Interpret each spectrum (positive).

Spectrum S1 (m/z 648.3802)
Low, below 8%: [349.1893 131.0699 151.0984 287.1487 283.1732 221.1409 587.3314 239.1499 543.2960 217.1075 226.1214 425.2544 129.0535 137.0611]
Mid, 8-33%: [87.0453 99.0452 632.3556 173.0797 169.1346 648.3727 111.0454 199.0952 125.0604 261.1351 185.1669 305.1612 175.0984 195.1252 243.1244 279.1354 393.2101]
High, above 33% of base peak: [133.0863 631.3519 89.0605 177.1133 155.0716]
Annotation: Ion C28H58NO15+, likely [M+NH4]+ of C28H54O15; structure open. Confidence 0.93. Retention 233 s.
Peaks:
87.0453 C4H7O2+
89.0605 C4H9O2+
99.0452 C5H7O2+
111.0454 C6H7O2+
125.0604 C7H9O2+
133.0863 C6H13O3+
137.0611 C8H9O2+
151.0984 C6H15O4+
155.0716 C8H11O3+
175.0984 C8H15O4+
177.1133 C8H17O4+
217.1075 C10H17O5+
239.1499 C10H23O6+
243.1244 C12H19O5+
261.1351 C12H21O6+
305.1612 C14H25O7+
349.1893 C16H29O8+
587.3314 C26H51O14+
Chance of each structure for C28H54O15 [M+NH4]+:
OCCOCCOCCOCCOCCOCCOC1COC2C(OCCOCCOCCOCCOCCO)COC12 (in silico) (0.08)
O=C(O)CCCCC(=O)OCCOCCOCCOCCOCCOCCOCCOCCOCCOCCOCCO (0.05)
something else (0.87)

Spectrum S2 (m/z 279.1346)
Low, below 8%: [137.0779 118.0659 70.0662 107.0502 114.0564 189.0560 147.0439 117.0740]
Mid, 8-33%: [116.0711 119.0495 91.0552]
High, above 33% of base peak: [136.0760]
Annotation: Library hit: tyrosyl-proline; C14H18N2O4; [M+H]+; NC(Cc1ccc(O)cc1)C(=O)N1CCCC1C(=O)O. Class: Carboxylic acids and derivatives. Retention 46 s.
Peaks:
70.0662 C4H8N+ pyrrolinium (proline/pyrrolidine immonium)
91.0552 C7H7+ benzyl/tropylium
114.0564 C5H8NO2+ (piece *N1CCCC1C(=O)O)
116.0711 C5H10NO2+ (piece *N1CCCC1C(=O)O)
118.0659 C8H8N+
119.0495 C8H7O+
136.0760 C8H10NO+ tyrosine immonium

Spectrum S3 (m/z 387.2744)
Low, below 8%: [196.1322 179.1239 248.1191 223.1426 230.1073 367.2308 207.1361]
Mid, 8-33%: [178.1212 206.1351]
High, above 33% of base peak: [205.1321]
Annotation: Ion formula C20H36N4NaO2+; adduct and structure open. Confidence 0.98. Retention 248 s.
Peaks:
178.1212 C9H17NNaO+
205.1321 C10H18N2NaO+

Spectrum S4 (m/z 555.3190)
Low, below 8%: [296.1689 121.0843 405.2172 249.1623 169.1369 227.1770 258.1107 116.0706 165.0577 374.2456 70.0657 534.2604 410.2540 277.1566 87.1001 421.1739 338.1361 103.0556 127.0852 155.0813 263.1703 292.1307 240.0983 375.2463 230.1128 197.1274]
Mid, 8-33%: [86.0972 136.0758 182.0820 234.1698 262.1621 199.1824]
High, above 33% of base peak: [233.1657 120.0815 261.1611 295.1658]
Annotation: Ion C30H43N4O6+, likely [M+H]+ of C30H42N4O6; structure open. Likely class: Polypeptides. Confidence 0.98. Retention 265 s.
Peaks:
86.0972 C5H12N+
116.0706 C5H10NO2+
120.0815 C8H10N+
136.0758 C8H10NO+
182.0820 C9H12NO3+
199.1824 C11H23N2O+
227.1770 C12H23N2O2+
233.1657 C14H21N2O+
249.1623 C14H21N2O2+
258.1107 C10H16N3O5+
261.1611 C15H21N2O2+
295.1658 C15H23N2O4+
Chance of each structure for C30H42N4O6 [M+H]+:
CC(C)CC(NC(=O)C(N)Cc1ccccc1)C(=O)NC(CC(C)C)C(=O)NC(Cc1ccc(O)cc1)C(=O)O (in silico) (0.07)
CCC(C)C(NC(=O)C(N)Cc1ccccc1)C(=O)NC(CC(C)C)C(=O)NC(Cc1ccc(O)cc1)C(=O)O (in silico) (0.04)
something else (0.89)

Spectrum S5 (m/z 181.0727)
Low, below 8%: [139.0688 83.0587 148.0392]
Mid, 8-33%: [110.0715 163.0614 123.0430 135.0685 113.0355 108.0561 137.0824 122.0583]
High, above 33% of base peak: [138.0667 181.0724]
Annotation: [M+H]+ of Theobromine (C7H8N4O2); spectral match. Cn1cnc2c1c(=O)[nH]c(=O)n2C. Class: Organoheterocyclic compounds > Imidazopyrimidines. Retention 43 s.
Peaks:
108.0561 C5H6N3+
110.0715 C5H8N3+
113.0355 C4H5N2O2+
137.0824 C6H9N4+
138.0667 C6H8N3O+
181.0724 precursor

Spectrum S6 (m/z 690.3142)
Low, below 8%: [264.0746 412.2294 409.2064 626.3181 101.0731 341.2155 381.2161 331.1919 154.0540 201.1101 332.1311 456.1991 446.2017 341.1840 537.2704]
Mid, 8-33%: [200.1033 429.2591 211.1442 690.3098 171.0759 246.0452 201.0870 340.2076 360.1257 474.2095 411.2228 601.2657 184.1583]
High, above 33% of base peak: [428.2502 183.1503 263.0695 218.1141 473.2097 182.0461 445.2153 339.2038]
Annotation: Ion C28H48N7O11S+, likely [M+H]+ of C28H47N7O11S; structure open. Likely class: Polypeptides. Confidence 0.93. Retention 166 s.
Peaks:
154.0540 C4H12NO3S+
171.0759 C5H9N5O2+•
183.1503 C10H19N2O+
201.0870 C6H11N5O3+•
201.1101 C6H13N6O2+
211.1442 C9H17N5O+•
263.0695 C13H7N6O+
412.2294 C20H34N3O4S+
537.2704 C24H37N6O8+
626.3181 C27H44N7O10+
690.3098 precursor

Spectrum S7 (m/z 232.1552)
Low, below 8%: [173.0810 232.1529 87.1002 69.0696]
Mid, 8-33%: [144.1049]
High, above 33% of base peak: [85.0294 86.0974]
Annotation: Ion formula C11H22NO4+; adduct and structure open. Likely class: Fatty Acyls. Confidence 1.00. Retention 48 s.
Peaks:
85.0294 C4H5O2+
86.0974 C5H12N+
173.0810 C8H13O4+

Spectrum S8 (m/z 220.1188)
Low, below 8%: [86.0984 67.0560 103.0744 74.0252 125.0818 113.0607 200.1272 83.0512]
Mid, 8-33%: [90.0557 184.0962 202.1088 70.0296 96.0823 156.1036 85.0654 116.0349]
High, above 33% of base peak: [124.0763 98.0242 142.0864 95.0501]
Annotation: [M+H]+ of C9H17NO5: pantothenic acid, CC(C)(CO)C(O)C(=O)NCCC(=O)O. Likely class: Organooxygen compounds. Confidence 0.95. Retention 40 s.
Peaks:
70.0296 C3H4NO+
85.0654 C5H9O+
90.0557 C3H8NO2+
95.0501 C6H7O+
96.0823 C6H10N+
98.0242 C4H4NO2+
113.0607 C6H9O2+
116.0349 C4H6NO3+ (piece *C(=O)NCCC(=O)O)
124.0763 C7H10NO+
142.0864 C7H12NO2+
156.1036 C8H14NO2+
202.1088 C9H16NO4+
Chance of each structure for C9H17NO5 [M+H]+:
pantothenic acid, CC(C)(CO)C(O)C(=O)NCCC(=O)O (0.95)
something else (0.05)

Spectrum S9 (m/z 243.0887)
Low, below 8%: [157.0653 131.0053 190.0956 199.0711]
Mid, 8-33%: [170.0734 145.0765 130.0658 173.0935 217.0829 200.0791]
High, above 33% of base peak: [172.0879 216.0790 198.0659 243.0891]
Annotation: [M+H]+ of lumichrome (C12H10N4O2); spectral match. Cc1cc2nc3[nH]c(=O)[nH]c(=O)c3nc2cc1C. Class: Organoheterocyclic compounds > Pteridines and derivatives. Retention 241 s.
Peaks:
130.0658 C9H8N+
145.0765 C9H9N2+
172.0879 C10H10N3+
216.0790 C11H10N3O2+
243.0891 precursor

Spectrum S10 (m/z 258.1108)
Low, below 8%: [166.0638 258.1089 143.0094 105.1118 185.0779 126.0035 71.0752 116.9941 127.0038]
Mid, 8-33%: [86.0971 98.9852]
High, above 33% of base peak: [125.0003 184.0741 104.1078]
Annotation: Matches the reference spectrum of Glycero-3-phosphocholine. Formula C8H20NO6P, ion [M+H]+, structure C[N+](C)(C)CCOP(=O)([O-])OCC(O)CO. Compound class: Glycerophospholipids. Retention 17 s.
Peaks:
86.0971 C5H12N+
98.9852 H4O4P+
104.1078 C5H14NO+ choline
125.0003 C2H6O4P+
166.0638 C5H13NO3P+ (piece *P(=O)([O-])OCC[N+](C)(C)C)
184.0741 C5H15NO4P+ phosphocholine head group
258.1089 precursor

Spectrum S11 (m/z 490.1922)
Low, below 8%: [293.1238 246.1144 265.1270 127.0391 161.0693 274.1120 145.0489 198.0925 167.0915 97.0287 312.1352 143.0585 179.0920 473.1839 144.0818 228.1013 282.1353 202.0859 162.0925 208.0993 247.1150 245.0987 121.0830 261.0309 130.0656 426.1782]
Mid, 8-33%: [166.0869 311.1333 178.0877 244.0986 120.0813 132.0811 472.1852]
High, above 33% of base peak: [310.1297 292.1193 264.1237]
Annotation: Ion C21H32NO12+, likely [M+H]+ of C21H31NO12; structure open. Likely class: Carboxylic acids and derivatives. Confidence 0.99. Retention 34 s.
Peaks:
120.0813 C8H10N+
127.0391 C6H7O3+
132.0811 C9H10N+
166.0869 C9H12NO2+
178.0877 C10H12NO2+
244.0986 C14H14NO3+
246.1144 C14H16NO3+
264.1237 C14H18NO4+
292.1193 C15H18NO5+
310.1297 C15H20NO6+
472.1852 C21H30NO11+
Chance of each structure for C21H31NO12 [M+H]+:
O=C(O)C(Cc1ccccc1)NCC1(O)OCC(O)C(OC2OC(CO)C(O)C(O)C2O)C1O (0.24)
O=C(O)C(Cc1ccccc1)NCC1(O)OC(CO)C(OC2OC(CO)C(O)C(O)C2O)C1O (in silico) (0.06)
something else (0.70)

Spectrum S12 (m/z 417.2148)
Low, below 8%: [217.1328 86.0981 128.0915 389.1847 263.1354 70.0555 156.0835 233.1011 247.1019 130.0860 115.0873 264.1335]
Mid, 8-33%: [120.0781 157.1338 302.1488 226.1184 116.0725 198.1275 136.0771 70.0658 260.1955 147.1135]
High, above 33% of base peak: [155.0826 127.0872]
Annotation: Ion C21H29N4O5+, likely [M+H]+ of C21H28N4O5; structure open. Likely class: Polypeptides. Confidence 0.94. Retention 215 s.
Peaks:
70.0658 C4H8N+
120.0781 C3H10N3O2+
127.0872 C6H11N2O+
136.0771 C8H10NO+
147.1135 C6H15N2O2+
155.0826 C7H11N2O2+
157.1338 C8H17N2O+
389.1847 C19H25N4O5+
Chance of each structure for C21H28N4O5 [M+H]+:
NCC(=O)N1CCCC1C(=O)NC(Cc1ccccc1)C(=O)N1CCCC1C(=O)O (in silico) (0.17)
something else (0.83)

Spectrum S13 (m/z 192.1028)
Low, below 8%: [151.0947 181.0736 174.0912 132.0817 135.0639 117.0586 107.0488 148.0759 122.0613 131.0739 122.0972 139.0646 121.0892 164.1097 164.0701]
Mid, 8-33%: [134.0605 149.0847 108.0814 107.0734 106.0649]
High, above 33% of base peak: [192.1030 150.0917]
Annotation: Ion formula C11H14NO2+; adduct and structure open. Likely class: Pyridines and derivatives. Confidence 1.00. Retention 164 s.
Peaks:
106.0649 C7H8N+
107.0734 C7H9N+•
108.0814 C7H10N+
132.0817 C9H10N+
134.0605 C8H8NO+
149.0847 C9H11NO+•
150.0917 C9H12NO+
192.1030 precursor

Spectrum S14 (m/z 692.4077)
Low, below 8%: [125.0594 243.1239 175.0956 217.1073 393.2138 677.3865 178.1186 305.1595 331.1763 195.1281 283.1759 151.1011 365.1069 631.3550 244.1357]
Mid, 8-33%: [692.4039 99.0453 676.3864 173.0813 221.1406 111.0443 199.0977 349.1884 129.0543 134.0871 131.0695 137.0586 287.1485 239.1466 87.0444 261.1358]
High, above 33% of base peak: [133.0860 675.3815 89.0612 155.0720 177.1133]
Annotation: Ion C30H62NO16+, likely [M+NH4]+ of C30H58O16; structure open. Confidence 0.92. Retention 238 s.
Peaks:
87.0444 C4H7O2+
89.0612 C4H9O2+
99.0453 C5H7O2+
111.0443 C6H7O2+
133.0860 C6H13O3+
155.0720 C8H11O3+
173.0813 C8H13O4+
177.1133 C8H17O4+
199.0977 C10H15O4+
221.1406 C10H21O5+
243.1239 C12H19O5+
261.1358 C12H21O6+
283.1759 C12H27O7+
331.1763 C16H27O7+
349.1884 C16H29O8+
631.3550 C28H55O15+
675.3815 C30H59O16+
692.4039 precursor
Chance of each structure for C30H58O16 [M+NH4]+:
OCCOCCOCCOCCOCCOCCOC1COC2C(OCCOCCOCCOCCOCCOCCO)COC12 (in silico) (0.08)
O=C(O)CCCCC(=O)OCCOCCOCCOCCOCCOCCOCCOCCOCCOCCOCCOCCO (0.04)
O=C(CCCCC(=O)OCCOCCOCCOCCOCCOCCO)OCCOCCOCCOCCOCCOCCO (in silico) (0.03)
something else (0.85)

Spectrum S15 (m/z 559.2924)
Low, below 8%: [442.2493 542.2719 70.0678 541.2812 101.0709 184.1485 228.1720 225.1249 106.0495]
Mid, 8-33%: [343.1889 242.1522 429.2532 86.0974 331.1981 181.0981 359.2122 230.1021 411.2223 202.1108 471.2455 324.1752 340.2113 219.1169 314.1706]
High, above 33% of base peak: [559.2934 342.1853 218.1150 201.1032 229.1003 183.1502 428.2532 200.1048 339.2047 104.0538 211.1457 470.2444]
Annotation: Ion C24H43N6O7S+, likely [M+H]+ of C24H42N6O7S; structure open. Likely class: Polypeptides. Confidence 0.96. Retention 200 s.
Peaks:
86.0974 C5H12N+
101.0709 C4H9N2O+
104.0538 C4H10NS+
181.0981 C9H13N2O2+
183.1502 C10H19N2O+
200.1048 C8H14N3O3+
201.1032 C12H13N2O+
211.1457 C11H19N2O2+
218.1150 C8H16N3O4+
225.1249 C11H17N2O3+
228.1720 C11H22N3O2+
229.1003 C8H15N5OS+•
242.1522 C11H20N3O3+
324.1752 C16H26N3O2S+
331.1981 C18H27N4S+
339.2047 C16H27N4O4+
359.2122 C16H31N4O3S+
428.2532 C19H34N5O6+
470.2444 C21H36N5O5S+
541.2812 C24H41N6O6S+
559.2934 precursor
Chance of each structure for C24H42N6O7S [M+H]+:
CCC(C)C(NC(=O)C1CCCN1C(=O)C(N)CCSC)C(=O)NC(CCC(N)=O)C(=O)NC(C)C(=O)O (0.29)
CSCCC(N)C(=O)N1CCCC1C(=O)NC(CC(C)C)C(=O)NC(CCC(N)=O)C(=O)NC(C)C(=O)O (in silico) (0.05)
something else (0.66)

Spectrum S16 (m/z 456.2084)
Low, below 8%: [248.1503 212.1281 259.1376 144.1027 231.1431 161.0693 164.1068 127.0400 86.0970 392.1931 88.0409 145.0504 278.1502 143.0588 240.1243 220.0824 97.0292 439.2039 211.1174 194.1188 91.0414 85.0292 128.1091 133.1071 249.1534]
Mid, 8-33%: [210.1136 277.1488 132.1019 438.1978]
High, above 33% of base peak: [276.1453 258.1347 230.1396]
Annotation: Ion C18H34NO12+, likely [M+H]+ of C18H33NO12; structure open. Confidence 0.98. Retention 24 s.
Peaks:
132.1019 C6H14NO2+
144.1027 C7H14NO2+
210.1136 C11H16NO3+
230.1396 C11H20NO4+
248.1503 C11H22NO5+
258.1347 C12H20NO5+
276.1453 C12H22NO6+
438.1978 C18H32NO11+
Chance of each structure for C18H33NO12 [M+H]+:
CC(C)CC(NCC1(O)OCC(O)C(OC2OC(CO)C(O)C(O)C2O)C1O)C(=O)O (0.23)
CC(C)CC(NCC1(O)OC(CO)C(OC2OC(CO)C(O)C(O)C2O)C1O)C(=O)O (0.13)
something else (0.64)

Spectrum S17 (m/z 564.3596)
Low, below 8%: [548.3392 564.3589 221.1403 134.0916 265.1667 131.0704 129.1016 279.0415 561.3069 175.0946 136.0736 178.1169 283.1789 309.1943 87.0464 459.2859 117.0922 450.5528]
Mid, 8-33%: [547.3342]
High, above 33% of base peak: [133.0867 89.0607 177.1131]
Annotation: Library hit: dodecaethylene glycol; C24H50O13; [M+NH4]+; C(COCCOCCOCCOCCO)OCCOCCOCCOCCOCCOCCOCCO. Belongs to Organic oxygen compounds / Organooxygen compounds. Retention 230 s.
Peaks:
89.0607 C4H9O2+ (piece *CCOCCO)
117.0922 C6H13O2+
131.0704 C6H11O3+
133.0867 C6H13O3+ (piece *CCOCCOCCO)
177.1131 C8H17O4+ (piece *CCOCCOCCOCCO)
221.1403 C10H21O5+ (piece *CCOCCOCCOCCOCCO)
265.1667 C12H25O6+ (piece *CCOCCOCCOCCOCCOCCO)
547.3342 C24H51O13+
564.3589 precursor

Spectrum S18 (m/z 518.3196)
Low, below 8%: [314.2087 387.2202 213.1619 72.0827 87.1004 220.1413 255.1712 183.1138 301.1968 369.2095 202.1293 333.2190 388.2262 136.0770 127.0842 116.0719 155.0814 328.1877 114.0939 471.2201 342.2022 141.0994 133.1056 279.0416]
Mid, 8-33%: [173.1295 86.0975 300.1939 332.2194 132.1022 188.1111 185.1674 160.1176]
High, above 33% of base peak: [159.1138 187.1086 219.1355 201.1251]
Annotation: Ion C23H44N5O8+, likely [M+H]+ of C23H43N5O8; structure open. Confidence 0.99. Retention 243 s.
Peaks:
86.0975 C5H12N+
132.1022 C6H14NO2+
159.1138 C7H15N2O2+
173.1295 C8H17N2O2+
187.1086 C8H15N2O3+
201.1251 C9H17N2O3+
213.1619 C11H21N2O2+
219.1355 C9H19N2O4+
300.1939 C14H26N3O4+
314.2087 C15H28N3O4+
332.2194 C15H30N3O5+

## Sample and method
Source given for the study: food metagenome
Mass spectrometer: maXis
Preparation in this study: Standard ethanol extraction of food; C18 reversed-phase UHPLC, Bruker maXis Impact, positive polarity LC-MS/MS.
Material: food
Method: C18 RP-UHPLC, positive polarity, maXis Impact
Extract: ethanol
Food item: butter
Data set: GFOP - Food - Plate9 complex
